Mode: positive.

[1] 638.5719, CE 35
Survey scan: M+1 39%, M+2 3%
strong (>30%): 339.2895 [C21H39O3+] 603.5345 [C39H71O4+ loss of H2O + NH3] 621.5450 [C39H73O5+ loss of NH3]
medium (5-30%): 313.2740 [C19H37O3+] 365.3053 [C23H41O3+]
weak (<5%): 198.1456 283.7475
Annotation?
Level 3: DG 18:1_18:1 | C39H72O5 | [M+NH4]+. Observed at 824 s.

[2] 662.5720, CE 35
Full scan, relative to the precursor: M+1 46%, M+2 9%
strong (>30%): 341.3051 [C21H41O3+] 551.3280 607.3909 645.5450 [C41H73O5+ loss of NH3]
medium (5-30%): 283.7477 287.2373 [C20H31O+] 361.2739 [C23H37O3+] 495.2652 617.4989 627.5346 [C41H71O4+ loss of H2O + NH3]
Best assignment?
Head-group and chain ions give diacylglycerol: DG 18:0_20:4, C41H72O5, [M+NH4]+. Observed at 814 s.

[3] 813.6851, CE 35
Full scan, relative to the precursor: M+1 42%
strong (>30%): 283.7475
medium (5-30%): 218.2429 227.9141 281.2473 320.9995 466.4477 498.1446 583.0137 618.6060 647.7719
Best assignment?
Unknown. Observed at 884 s.

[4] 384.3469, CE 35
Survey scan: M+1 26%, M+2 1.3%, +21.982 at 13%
strong (>30%): 338.3419 [C22H44NO+ loss of CH2O2] 339.3452
medium (5-30%): 198.1409 200.0271 283.7482 324.3265 [C21H42NO+ loss of C2H4O2] 366.9243 367.3680
weak (<5%): 220.2285 367.3355
Identity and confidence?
The ion is C23H46NO3+. Estimated probability 0.98. Observed at 1047 s.

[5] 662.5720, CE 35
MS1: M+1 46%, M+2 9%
strong (>30%): 341.3051 [C21H41O3+] 645.5456 [C41H73O5+ loss of NH3]
medium (5-30%): 172.1900 198.1440 200.0371 283.7485 287.2369 [C20H31O+] 361.2732 [C23H37O3+] 414.7947 627.5344 [C41H71O4+ loss of H2O + NH3]
What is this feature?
[M+NH4]+ of DG 18:0_20:4, C41H72O5 (rule-based lipid annotation). Observed at 810 s.

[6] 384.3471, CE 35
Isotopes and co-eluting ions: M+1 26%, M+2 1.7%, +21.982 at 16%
strong (>30%): 338.3419 [C22H44NO+ loss of CH2O2] 339.3452
medium (5-30%): 198.1441 200.0289 283.7480 367.3680
weak (<5%): 265.2626 298.1444 324.3258 [C21H42NO+ loss of C2H4O2]
Which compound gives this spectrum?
The ion is C23H46NO3+. Estimated probability 0.99. Observed at 1063 s.

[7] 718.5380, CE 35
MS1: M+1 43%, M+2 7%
strong (>30%): 577.5183 [C37H69O4+]
Best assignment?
Level 3: PE 34:1 | C39H76NO8P | [M+H]+. Observed at 573 s.

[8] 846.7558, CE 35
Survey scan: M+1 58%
strong (>30%): 547.4700 [C35H63O4+] 549.4859 [C35H65O4+] 573.4858 [C37H65O4+] 575.5016 [C37H67O4+] 601.5171 [C39H69O4+] 829.7256 [C53H97O6+ loss of NH3]
medium (5-30%): 283.7476 304.1283 437.8664 618.5420
What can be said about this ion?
triacylglycerol; TG 50:3; C53H96O6; [M+NH4]+. Observed at 993 s.

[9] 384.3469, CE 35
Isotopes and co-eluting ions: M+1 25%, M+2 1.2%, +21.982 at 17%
strong (>30%): 338.3419 [C22H44NO+ loss of CH2O2] 339.3452
medium (5-30%): 198.1412 200.0249 283.7480
weak (<5%): 324.3265 366.9261 367.3355 367.3678
Annotation?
The ion is C23H46NO3+. Estimated probability 0.98. Observed at 1082 s.

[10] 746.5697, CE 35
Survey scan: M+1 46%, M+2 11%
strong (>30%): 607.5565
medium (5-30%): 605.5503 [C39H73O4+] 606.5536
Which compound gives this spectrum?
The ion is C41H81NO8P+. Estimated probability 0.98. Observed at 753 s.

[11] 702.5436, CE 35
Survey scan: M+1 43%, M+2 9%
strong (>30%): 339.2891 [C21H39O3+] 364.2607 [C18H39NO4P+] 684.5320 [C39H75NO6P+ loss of H2O]
medium (5-30%): 266.2842 [C18H36N+] 390.2763 [C20H41NO4P+]
What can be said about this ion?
The ion is C39H77NO7P+. Class: Glycerophospholipids. Estimated probability 0.99. Observed at 644 s.

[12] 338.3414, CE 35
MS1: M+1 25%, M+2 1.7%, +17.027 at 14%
strong (>30%): 303.3050 [C22H39+ loss of H2O + NH3] 321.3154 [C22H41O+ loss of NH3]
medium (5-30%): 149.1323 [C11H17+] 304.3082 322.3187
weak (<5%): 135.1166 [C10H15+] 163.1480 [C12H19+] 177.1638 254.2482 [C16H32NO+ loss of C6H12] 268.2637
Identity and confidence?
The ion is C22H44NO+. Estimated probability 1.00. Observed at 175 s.

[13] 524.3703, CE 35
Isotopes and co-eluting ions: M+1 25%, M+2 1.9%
strong (>30%): 506.3596 [C26H53NO6P+ loss of H2O]
medium (5-30%): 184.0733 [C5H15NO4P+]
Which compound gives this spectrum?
The ion is C26H55NO7P+. Estimated probability 0.98. Observed at 87 s.

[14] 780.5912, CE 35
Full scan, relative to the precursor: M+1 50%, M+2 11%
strong (>30%): 389.3047 [C25H41O3+] 392.2921 [C20H43NO4P+]
medium (5-30%): 200.0369 234.1282 [C17H16N+] 263.1505 283.7476 294.3154 [C20H40N+] 437.8660 632.5660 762.5794 [C45H81NO6P+ loss of H2O]
Annotation?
The ion is C45H83NO7P+. Estimated probability 0.93. Observed at 775 s.

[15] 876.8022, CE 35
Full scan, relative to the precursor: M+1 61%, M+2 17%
strong (>30%): 283.7469 577.5169 [C37H69O4+] 603.5329 [C39H71O4+]
medium (5-30%): 283.7540 358.7192 387.1617 499.2706 539.3981 800.1168 823.4583
Identity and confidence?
triacylglycerol; TG 52:2; C55H102O6; [M+NH4]+. Observed at 1025 s.

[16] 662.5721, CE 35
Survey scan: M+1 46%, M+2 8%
strong (>30%): 341.3050 [C21H41O3+] 627.5345 [C41H71O4+ loss of H2O + NH3] 645.5449 [C41H73O5+ loss of NH3]
medium (5-30%): 176.9436 198.1482 [C11H20NO2+] 200.0359 283.7487 287.2374 [C20H31O+] 361.2737 [C23H37O3+] 618.6871
What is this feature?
The ion is C41H76NO5+. Estimated probability 0.95. Observed at 793 s.

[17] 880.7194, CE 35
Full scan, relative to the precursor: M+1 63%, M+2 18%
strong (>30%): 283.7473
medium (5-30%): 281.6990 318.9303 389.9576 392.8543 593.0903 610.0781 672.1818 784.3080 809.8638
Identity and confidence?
Unassigned. Observed at 970 s.

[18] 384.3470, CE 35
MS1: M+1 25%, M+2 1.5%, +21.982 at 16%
strong (>30%): 338.3418 [C22H44NO+ loss of CH2O2] 339.3452
medium (5-30%): 198.1419 200.0279 283.7479 367.3682
weak (<5%): 324.3258 [C21H42NO+ loss of C2H4O2] 366.9243
What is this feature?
The ion is C23H46NO3+. Estimated probability 0.97. Observed at 1073 s.

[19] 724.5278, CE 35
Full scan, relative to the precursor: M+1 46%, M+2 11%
strong (>30%): 361.2733 [C23H37O3+] 364.2607 [C18H39NO4P+] 706.5164 [C41H73NO6P+ loss of H2O]
medium (5-30%): 198.1558 200.0368 266.2845 [C18H36N+] 283.7472 317.7288 323.3002 437.8630
Identity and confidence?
The ion is C41H75NO7P+. Class: Glycerophospholipids. Estimated probability 0.91. Observed at 490 s.

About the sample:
Acquired on: Thermo LTQ XL
Run type: pooled QC
Method: reversed phase C18 UPLC, LTQ XL
Sample metadata: chromatography: Reversed phase; ACQUITY UPLC BEH C18 (50 x 2.1mm,1.7um); material: Lung
Data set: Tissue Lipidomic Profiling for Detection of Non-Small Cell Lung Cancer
